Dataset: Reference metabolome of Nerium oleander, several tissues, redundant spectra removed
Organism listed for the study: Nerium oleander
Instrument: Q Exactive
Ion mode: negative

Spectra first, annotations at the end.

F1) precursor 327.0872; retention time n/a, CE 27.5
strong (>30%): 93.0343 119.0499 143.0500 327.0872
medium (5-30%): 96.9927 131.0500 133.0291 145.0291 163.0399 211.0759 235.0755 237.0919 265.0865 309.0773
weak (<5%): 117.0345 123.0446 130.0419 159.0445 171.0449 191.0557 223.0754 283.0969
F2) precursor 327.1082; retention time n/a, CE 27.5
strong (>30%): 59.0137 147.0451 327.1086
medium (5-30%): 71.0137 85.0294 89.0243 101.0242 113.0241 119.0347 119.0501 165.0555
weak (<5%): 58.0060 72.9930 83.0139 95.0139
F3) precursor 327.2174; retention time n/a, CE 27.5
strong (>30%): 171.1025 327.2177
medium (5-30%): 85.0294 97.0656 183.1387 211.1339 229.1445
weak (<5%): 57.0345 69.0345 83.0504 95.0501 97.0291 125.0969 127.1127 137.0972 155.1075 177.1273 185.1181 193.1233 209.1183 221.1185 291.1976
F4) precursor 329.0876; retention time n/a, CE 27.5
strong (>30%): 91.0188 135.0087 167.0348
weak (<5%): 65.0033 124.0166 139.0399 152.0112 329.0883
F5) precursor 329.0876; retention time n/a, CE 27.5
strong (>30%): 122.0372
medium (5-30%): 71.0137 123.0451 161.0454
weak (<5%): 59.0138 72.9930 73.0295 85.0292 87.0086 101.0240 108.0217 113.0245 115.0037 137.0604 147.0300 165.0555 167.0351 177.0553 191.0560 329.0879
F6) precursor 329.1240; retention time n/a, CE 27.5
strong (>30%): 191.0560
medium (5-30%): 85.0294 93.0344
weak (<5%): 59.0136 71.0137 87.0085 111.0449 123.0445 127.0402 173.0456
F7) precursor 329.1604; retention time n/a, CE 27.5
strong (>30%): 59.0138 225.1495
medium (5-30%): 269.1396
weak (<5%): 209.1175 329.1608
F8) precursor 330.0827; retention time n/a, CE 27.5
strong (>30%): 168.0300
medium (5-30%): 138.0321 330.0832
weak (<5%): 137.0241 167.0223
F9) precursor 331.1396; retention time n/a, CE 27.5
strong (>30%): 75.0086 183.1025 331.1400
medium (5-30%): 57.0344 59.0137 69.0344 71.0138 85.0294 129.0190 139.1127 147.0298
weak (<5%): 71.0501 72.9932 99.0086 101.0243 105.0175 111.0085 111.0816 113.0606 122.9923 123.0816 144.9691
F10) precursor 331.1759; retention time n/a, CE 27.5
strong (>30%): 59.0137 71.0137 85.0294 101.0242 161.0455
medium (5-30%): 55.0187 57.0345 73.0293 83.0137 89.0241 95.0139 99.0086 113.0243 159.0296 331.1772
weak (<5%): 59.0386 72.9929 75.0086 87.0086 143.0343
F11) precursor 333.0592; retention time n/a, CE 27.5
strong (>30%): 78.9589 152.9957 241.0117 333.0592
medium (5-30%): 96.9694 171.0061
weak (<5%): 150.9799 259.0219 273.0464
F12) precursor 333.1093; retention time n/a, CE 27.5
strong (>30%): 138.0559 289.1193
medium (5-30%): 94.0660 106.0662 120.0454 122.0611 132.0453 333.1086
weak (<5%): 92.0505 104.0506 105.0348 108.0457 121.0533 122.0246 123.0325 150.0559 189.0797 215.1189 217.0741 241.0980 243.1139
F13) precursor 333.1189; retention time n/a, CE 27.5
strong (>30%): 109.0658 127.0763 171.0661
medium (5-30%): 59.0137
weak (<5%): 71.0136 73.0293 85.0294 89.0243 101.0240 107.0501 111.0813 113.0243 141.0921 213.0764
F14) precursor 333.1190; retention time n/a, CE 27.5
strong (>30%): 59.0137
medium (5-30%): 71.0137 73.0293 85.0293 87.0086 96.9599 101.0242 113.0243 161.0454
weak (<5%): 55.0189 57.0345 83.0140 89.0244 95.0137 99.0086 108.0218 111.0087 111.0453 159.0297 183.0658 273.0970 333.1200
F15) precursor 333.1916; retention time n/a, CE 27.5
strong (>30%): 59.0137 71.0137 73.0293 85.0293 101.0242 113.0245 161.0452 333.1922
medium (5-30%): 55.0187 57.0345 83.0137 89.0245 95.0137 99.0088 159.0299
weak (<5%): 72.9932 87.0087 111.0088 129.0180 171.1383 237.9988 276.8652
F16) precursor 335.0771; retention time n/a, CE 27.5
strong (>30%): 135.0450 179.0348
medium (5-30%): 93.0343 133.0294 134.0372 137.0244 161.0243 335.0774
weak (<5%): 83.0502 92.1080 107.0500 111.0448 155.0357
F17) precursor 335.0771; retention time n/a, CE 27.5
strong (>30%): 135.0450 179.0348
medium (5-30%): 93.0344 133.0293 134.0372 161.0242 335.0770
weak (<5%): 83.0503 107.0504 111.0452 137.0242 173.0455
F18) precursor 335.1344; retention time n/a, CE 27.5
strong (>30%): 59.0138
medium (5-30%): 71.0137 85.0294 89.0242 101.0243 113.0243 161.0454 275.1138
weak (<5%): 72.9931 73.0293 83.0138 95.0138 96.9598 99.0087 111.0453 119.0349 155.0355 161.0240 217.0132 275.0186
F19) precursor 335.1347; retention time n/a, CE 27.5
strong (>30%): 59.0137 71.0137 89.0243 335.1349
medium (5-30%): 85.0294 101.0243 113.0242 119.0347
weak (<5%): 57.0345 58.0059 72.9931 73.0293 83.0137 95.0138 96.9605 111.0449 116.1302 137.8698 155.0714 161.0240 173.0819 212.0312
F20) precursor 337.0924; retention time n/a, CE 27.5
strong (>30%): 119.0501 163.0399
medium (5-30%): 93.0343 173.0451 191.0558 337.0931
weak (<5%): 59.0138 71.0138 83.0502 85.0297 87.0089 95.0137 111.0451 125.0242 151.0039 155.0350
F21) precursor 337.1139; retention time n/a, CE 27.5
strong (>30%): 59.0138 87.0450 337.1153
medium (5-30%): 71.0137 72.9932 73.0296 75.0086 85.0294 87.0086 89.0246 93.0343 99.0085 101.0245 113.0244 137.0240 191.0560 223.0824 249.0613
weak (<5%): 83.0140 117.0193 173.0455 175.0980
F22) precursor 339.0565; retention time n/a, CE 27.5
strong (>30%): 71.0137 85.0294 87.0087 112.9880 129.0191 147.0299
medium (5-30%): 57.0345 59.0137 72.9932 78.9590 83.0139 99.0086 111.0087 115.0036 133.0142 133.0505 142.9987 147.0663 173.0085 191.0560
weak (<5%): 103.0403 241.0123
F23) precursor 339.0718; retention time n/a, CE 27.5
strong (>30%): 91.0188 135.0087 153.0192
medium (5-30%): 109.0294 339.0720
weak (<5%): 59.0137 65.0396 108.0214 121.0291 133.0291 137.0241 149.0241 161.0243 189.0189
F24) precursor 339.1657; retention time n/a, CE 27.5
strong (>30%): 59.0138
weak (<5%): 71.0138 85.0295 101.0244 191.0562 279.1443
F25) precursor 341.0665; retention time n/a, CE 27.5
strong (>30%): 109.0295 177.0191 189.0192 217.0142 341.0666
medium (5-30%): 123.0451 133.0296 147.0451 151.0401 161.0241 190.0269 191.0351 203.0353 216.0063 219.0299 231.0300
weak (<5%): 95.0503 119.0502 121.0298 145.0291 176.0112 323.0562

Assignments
F1 (327.0872): Assigned ions: 143.0500 C10H7O-, 119.0499 C8H7O-, 93.0343 C6H5O-. Composition C18H15O6-; not identified further.
F2 (327.1082): Main product ions: 147.0451 C9H7O2-, 89.0243 C3H5O3-, 71.0137 C3H3O2-, 59.0137 C2H3O2-. C15H19O8-; most likely C15H20O8 as [M-H]-. No structure assigned.
Ranked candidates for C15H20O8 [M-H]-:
- 22% O=C(O)C(Cc1ccccc1)OC1OC(CO)C(O)C(O)C1O (in silico)
- 78% other
F3 (327.2174): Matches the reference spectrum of FA 18:2;O3: C18H32O5, ion [M-H]-.
F4 (329.0876): C14H17O9-; most likely C14H18O9 as [M-H]-. No structure assigned. Likely class: Organooxygen compounds.
F5 (329.0876): C14H17O9-; most likely C14H18O9 as [M-H]-. No structure assigned. Likely class: Organooxygen compounds.
F6 (329.1240): Best ion formula, uncertain: C15H21O8-.
Ranked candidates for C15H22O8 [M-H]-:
- 14% CC1(O)C(O)C(O)C(OC2OC=CC3CC=CC32)OC1(O)CO
- 86% other
F7 (329.1604): C16H25O7-; most likely C16H26O7 as [M-H]-. No structure assigned.
F8 (330.0827): C13H16NO9-; most likely C13H17NO9 as [M-H]-. No structure assigned.
F9 (331.1396): Composition C15H23O8-; not identified further.
F10 (331.1759): C16H27O7-; most likely C16H28O7 as [M-H]-. No structure assigned. Likely class: Prenol lipids.
F11 (333.0592): C9H18O11P-; most likely C9H19O11P as [M-H]-. No structure assigned. Likely class: Glycerophospholipids.
Ranked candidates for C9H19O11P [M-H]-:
- 49% Glycerylphosphoinositol, O=P(O)(OCC(O)CO)OC1C(O)C(O)C(O)C(O)C1O
- 7% O=P(O)(OCC(O)CO)OC1OC(CO)C(O)C(O)C1O
- 3% O=P(O)(OC(CO)CO)OC1C(O)C(O)C(O)C(O)C1O (in silico)
- 41% other
F12 (333.1093): C16H17N2O6-; most likely C16H18N2O6 as [M-H]-. No structure assigned.
F13 (333.1189): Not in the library, but it fragments like Deoxyloganic acid (Not validated) (CC1CCC2C(C(=O)O)=COC(OC3OC(CO)C(O)C(O)C3O)C12) offset by -26.0157 = -C2H2. 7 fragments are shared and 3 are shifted. That gives C14H22O9 ([M-H]-). Treat the relationship as a lead only.
F14 (333.1190): Main product ions: 161.0454 C6H9O5-, 101.0242 C4H5O3-, 87.0086 C3H3O3-, 85.0293 C4H5O2-, 71.0137 C3H3O2-, 59.0137 C2H3O2-. C14H21O9-; most likely C14H22O9 as [M-H]-. No structure assigned.
F15 (333.1916): C16H29O7-; most likely C16H30O7 as [M-H]-. No structure assigned.
F16 (335.0771): C16H15O8-; most likely C16H16O8 as [M-H]-. No structure assigned. Likely class: Cinnamic acids and derivatives.
Ranked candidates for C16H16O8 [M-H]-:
- 30% Dattelic acid, O=C(C=Cc1ccc(O)c(O)c1)OC1CC(C(=O)O)=CC(O)C1O
- 10% O=C(C=Cc1ccc(O)c(O)c1)OC12CC(O)C(O)C(C1)OC2=O
- 5% 3-Caffeoylquinic acid lactone, O=C(C=Cc1ccc(O)c(O)c1)OC1CC2(O)CC(OC2=O)C1O
- 5% 4-o-caffeoylshikimic acid, O=C(C=Cc1ccc(O)c(O)c1)OC1C(O)C=C(C(=O)O)CC1O
- 4% O=C(C=Cc1ccc(O)c(O)c1)OC1CC2(O)CC(O)C1OC2=O
- 46% other
F17 (335.0771): Peaks explained: 179.0348 C9H7O4-, 161.0242 C9H5O3-, 135.0450 C8H7O2-, 93.0344 C6H5O-. C16H15O8-; most likely C16H16O8 as [M-H]-. No structure assigned.
Ranked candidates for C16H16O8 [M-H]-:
- 30% Dattelic acid, O=C(C=Cc1ccc(O)c(O)c1)OC1CC(C(=O)O)=CC(O)C1O
- 10% O=C(C=Cc1ccc(O)c(O)c1)OC12CC(O)C(O)C(C1)OC2=O
- 5% 3-Caffeoylquinic acid lactone, O=C(C=Cc1ccc(O)c(O)c1)OC1CC2(O)CC(OC2=O)C1O
- 5% 4-o-caffeoylshikimic acid, O=C(C=Cc1ccc(O)c(O)c1)OC1C(O)C=C(C(=O)O)CC1O
- 4% O=C(C=Cc1ccc(O)c(O)c1)OC1CC2(O)CC(O)C1OC2=O
- 46% other
F18 (335.1344): Fragment formulas: 275.1138 C12H19O7-, 59.0138 C2H3O2-. Best ion formula, uncertain: C14H23O9-.
F19 (335.1347): C14H23O9-; most likely C14H24O9 as [M-H]-. No structure assigned.
F20 (337.0924): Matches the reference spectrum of 1,3,4-trihydroxy-5-[(E)-3-(4-hydroxyphenyl)prop-2-enoyl]oxycyclohexane-1-carboxylic acid. Formula C16H18O8, ion [M-H]-, structure C1(OC(=O)C=Cc2ccc(O)cc2)CC(O)(C(=O)O)CC(O)C1O.
F21 (337.1139): C13H21O10-; most likely C13H22O10 as [M-H]-. No structure assigned.
F22 (339.0565): Assigned ions: 147.0299 C5H7O5-, 129.0191 C5H5O4-, 112.9880 C4HO4-, 87.0087 C3H3O3-, 85.0294 C4H5O2-, 71.0137 C3H3O2-. Best ion formula, uncertain: C11H15O12-.
F23 (339.0718): Fragment formulas: 153.0192 C7H5O4-, 109.0294 C6H5O2-. C15H15O9-; most likely C15H16O9 as [M-H]-. No structure assigned.
F24 (339.1657): Composition C14H27O9-; not identified further.
F25 (341.0665): C18H13O7-; most likely C18H14O7 as [M-H]-. No structure assigned. Likely class: Flavonoids.
Ranked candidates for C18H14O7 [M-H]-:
- 20% O=c1ccc2c(O)cc3c(c2o1)CC(O)C(c1ccc(O)c(O)c1)O3
- 10% Phyllocoumarin, O=c1ccc2c3c(c(O)cc2o1)CC(O)C(c1ccc(O)c(O)c1)O3
- 70% other
